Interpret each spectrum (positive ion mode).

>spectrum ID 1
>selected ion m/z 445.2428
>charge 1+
79.0544 <222> "C6H7+"
81.0701 <272> "C6H9+"
83.0493 <379> "C5H7O+"
83.0857 <1000> "C6H11+"
93.0700 <352> "C7H9+"
95.0855 <251> "C7H11+"
97.1012 <614> "C7H13+"
107.0856 <453> "C8H11+"
111.0441 <841> "C6H7O2+"
111.0804 <548> "C7H11O+"
125.0961 <860>
129.0910 <261> "C7H13O2+"
133.1013 <204> "C10H13+"
175.0967 <470> "C8H15O4+"
189.1121 <307> "C9H17O4+"
285.1331 <207> "C14H21O6+"
345.1881 <327>
427.2333 <277> "C22H35O8+ (loss of H2O)"
Assignment: Ion formula probably C22H37O9+. It comes off at 264 s.

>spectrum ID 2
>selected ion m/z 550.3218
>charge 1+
83.0493 <234> "C5H7O+"
83.0858 <184> "C6H11+"
93.0700 <139> "C7H9+"
97.1012 <277> "C7H13+"
107.0856 <198> "C8H11+"
111.0441 <1000> "C6H7O2+"
111.0806 <138> "C7H11O+"
125.0961 <415>
129.0545 <143> "C6H9O3+"
135.1169 <196> "C10H15+"
189.1121 <369> "C9H17O4+"
217.1436 <169> "C11H21O4+"
227.1277 <231> "C12H19O4+"
245.1381 <116> "C12H21O5+"
327.1802 <126> "C17H27O6+"
369.2266 <130> "C20H33O6+"
497.2743 <445> "C26H41O9+ (loss of 2 H2O + NH3)"
515.2861 <178> "C26H43O10+ (loss of H2O + NH3)"
Assignment: Likely formula C26H44O11 ([M+NH4]+, ion C26H48NO11+). It comes off at 277 s.

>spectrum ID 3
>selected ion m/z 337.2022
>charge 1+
81.0701 <439> "C6H9+"
93.0699 <420> "C7H9+"
95.0856 <516> "C7H11+"
99.0804 <243> "C6H11O+"
105.0699 <288> "C8H9+"
107.0855 <565> "C8H11+"
109.1012 <406> "C8H13+"
119.0856 <328> "C9H11+"
121.1012 <353>
125.0959 <238>
127.0754 <258> "C7H11O2+"
133.1012 <296> "C10H13+"
135.1168 <267> "C10H15+"
145.1012 <356> "C11H13+"
147.1169 <300> "C11H15+"
231.1745 <458> "C16H23O+"
259.1699 <399> "C17H23O2+ (loss of C2H6O3)"
337.2000 <1000> "precursor"
Assignment: The ion is C19H29O5+. This ion alone may not settle the call. It comes off at 277 s.

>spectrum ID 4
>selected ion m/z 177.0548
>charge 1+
79.0544 <23>
81.0701 <33>
93.0699 <60> "C7H9+ (loss of C3O3)"
95.0855 <69>
107.0855 <95>
109.1013 <25>
121.0284 <40> "C7H5O2+ (loss of C3H4O)"
121.1012 <155>
131.0854 <20>
135.1168 <54>
149.0234 <1000> "C8H5O3+ (loss of C2H4)"
159.1169 <32>
Assignment: The ion is C10H9O3+. It comes off at 283 s.
Candidates for C10H10O4 [M+H-H2O]+, with the chance of each: Monoethyl phthalate, CCOC(=O)c1ccccc1C(=O)O 0.19; other 0.81

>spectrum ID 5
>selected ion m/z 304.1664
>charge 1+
79.0544 <29>
81.0700 <29>
95.0854 <18>
99.0805 <302> "C6H11O+"
107.0491 <19>
107.0856 <22>
127.1116 <57> "C8H15O+"
134.0713 <766> "C7H8N3+"
145.0759 <17>
146.0714 <23>
171.1018 <17>
189.1122 <16>
260.1757 <74> "C15H22N3O+ (loss of CO2)"
286.1544 <170> "C16H20N3O2+ (loss of H2O)"
286.1835 <21>
304.1655 <1000> "precursor"
Assignment: The ion is C16H22N3O3+. It comes off at 287 s.

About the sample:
Study organism: Homo sapiens
Acquired on: Q Exactive
Preparation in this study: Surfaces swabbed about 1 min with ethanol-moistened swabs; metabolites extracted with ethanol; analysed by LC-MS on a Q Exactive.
Extract: ethanol
Setting: house
Material: surface swab
Data set: Homechem LCMS data
MassIVE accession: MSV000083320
